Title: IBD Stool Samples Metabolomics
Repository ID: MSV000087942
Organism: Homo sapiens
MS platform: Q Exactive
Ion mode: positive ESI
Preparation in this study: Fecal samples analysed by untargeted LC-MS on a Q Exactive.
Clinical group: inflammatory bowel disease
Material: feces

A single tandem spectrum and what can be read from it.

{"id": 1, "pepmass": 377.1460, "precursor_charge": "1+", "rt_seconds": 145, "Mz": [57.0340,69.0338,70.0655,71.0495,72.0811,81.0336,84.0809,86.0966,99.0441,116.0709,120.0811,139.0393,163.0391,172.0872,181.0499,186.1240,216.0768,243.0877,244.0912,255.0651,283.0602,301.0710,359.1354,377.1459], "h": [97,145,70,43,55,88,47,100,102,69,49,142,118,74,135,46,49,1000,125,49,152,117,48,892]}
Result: [M+H]+ of C17H20N4O6. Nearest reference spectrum Riboflavin, c1c(C)c(C)cc2nc3c(=O)[nH]c(=O)nc-3n(CC(O)C(O)C(O)CO)c12; the fit is partial, so an isomer is as likely. Belongs to Organoheterocyclic compounds > Pteridines and derivatives.
Fragment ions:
377.1459 C17H21N4O6+ (precursor)
359.1354 C17H19N4O5+
216.0768 C11H10N3O2+
172.0872 C10H10N3+
99.0441 C5H7O2+
81.0336 C5H5O+
71.0495 C4H7O+
69.0338 C4H5O+
57.0340 C3H5O+
